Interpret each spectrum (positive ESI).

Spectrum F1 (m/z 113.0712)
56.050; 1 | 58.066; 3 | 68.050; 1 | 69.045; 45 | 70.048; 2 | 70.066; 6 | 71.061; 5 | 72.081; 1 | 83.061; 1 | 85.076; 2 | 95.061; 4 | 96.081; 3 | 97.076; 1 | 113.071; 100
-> Ion formula C5H9N2O+; adduct and structure open. It comes off at 8.1 min.
Peak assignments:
- m/z 113.071 precursor
- m/z 95.061 C5H7N2+ (loss of H2O)
- m/z 85.076 C4H9N2+ (loss of CO)
- m/z 71.061 C3H7N2+ (loss of C2H2O)
- m/z 70.066 C4H8N+ (loss of HNCO)
- m/z 69.045 C3H5N2+ (loss of C2H4O)
- m/z 58.066 C3H8N+ (loss of C2HNO)

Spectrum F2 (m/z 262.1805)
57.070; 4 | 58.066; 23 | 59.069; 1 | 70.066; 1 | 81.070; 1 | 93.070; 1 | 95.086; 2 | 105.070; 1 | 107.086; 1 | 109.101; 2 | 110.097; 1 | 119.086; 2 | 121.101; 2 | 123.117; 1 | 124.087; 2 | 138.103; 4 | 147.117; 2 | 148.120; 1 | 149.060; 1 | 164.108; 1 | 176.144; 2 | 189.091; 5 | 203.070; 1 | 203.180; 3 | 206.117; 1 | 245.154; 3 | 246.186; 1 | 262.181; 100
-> Ion formula C16H24NO2+; adduct and structure open. It comes off at 8.2 min.
Peak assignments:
- m/z 262.181 precursor
- m/z 245.154 C16H21O2+ (loss of NH3)
- m/z 203.180 C15H23+ (loss of CHNO2)
- m/z 189.091 C12H13O2+ (loss of C4H11N)
- m/z 176.144 C12H18N+ (loss of C4H6O2)
- m/z 164.108 C10H14NO+ (loss of C6H10O)
- m/z 147.117 C11H15+
- m/z 119.086 C9H11+
- m/z 110.097 C7H12N+
- m/z 109.101 C8H13+
- m/z 95.086 C7H11+
- m/z 93.070 C7H9+
- m/z 58.066 C3H8N+
- m/z 57.070 C4H9+

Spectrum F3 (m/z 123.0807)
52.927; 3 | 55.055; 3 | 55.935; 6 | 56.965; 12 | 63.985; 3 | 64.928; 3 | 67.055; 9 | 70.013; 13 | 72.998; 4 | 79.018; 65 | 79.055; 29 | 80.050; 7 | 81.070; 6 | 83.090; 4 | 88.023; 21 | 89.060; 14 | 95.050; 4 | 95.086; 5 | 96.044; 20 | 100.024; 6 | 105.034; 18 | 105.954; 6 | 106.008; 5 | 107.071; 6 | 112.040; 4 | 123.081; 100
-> Likely formula C8H10O ([M+H]+, ion C8H11O+). It comes off at 9.9 min.
Peak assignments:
- m/z 123.081 precursor
- m/z 95.086 C7H11+ (loss of CO)
- m/z 95.050 C6H7O+ (loss of C2H4)
- m/z 81.070 C6H9+ (loss of C2H2O)
- m/z 79.055 C6H7+ (loss of C2H4O)
- m/z 79.018 C5H3O+ (loss of C3H8)
- m/z 67.055 C5H7+ (loss of C3H4O)
- m/z 55.055 C4H7+ (loss of C4H4O)

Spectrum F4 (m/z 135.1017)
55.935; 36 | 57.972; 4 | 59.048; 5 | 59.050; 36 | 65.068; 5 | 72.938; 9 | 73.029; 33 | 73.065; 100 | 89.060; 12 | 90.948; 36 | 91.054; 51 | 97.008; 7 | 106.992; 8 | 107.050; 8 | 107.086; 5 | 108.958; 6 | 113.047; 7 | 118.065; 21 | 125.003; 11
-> Likely formula C6H14O3 ([M+H]+, ion C6H15O3+). Class: Organooxygen compounds. It comes off at 9.9 min.
Peak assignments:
- m/z 89.060 C4H9O2+ (loss of C2H6O)
- m/z 73.065 C4H9O+ (loss of C2H6O2)
- m/z 73.029 C3H5O2+ (loss of C3H10O)
- m/z 59.050 C3H7O+ (loss of C3H8O2)
- m/z 59.048 C3H7O+ (loss of C3H8O2)

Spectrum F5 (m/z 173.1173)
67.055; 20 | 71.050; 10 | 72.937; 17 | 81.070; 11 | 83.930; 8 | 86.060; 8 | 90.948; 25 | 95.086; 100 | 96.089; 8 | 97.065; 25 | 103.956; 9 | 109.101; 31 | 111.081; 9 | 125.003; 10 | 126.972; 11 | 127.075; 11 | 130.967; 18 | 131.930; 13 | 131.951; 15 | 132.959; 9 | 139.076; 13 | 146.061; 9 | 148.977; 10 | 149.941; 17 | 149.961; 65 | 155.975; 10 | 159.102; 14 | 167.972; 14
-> Likely formula C9H16O3 ([M+H]+, ion C9H17O3+). It comes off at 9.0 min.
Peak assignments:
- m/z 159.102 C8H15O3+ (loss of CH2)
- m/z 139.076 C8H11O2+ (loss of CH6O)
- m/z 127.075 C7H11O2+ (loss of C2H6O)
- m/z 111.081 C7H11O+ (loss of C2H6O2)
- m/z 109.101 C8H13+ (loss of CH2O2 + H2O)
- m/z 97.065 C6H9O+ (loss of C3H8O2)
- m/z 95.086 C7H11+ (loss of C2H6O3)
- m/z 81.070 C6H9+ (loss of C3H8O3)
- m/z 71.050 C4H7O+
- m/z 67.055 C5H7+

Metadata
Organism: Mus musculus
MS platform: Q Exactive
Study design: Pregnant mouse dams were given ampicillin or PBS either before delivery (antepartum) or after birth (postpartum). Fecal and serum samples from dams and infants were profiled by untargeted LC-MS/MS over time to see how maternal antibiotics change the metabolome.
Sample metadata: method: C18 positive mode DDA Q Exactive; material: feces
Title: Maternal Infant Mouse Antibiotics
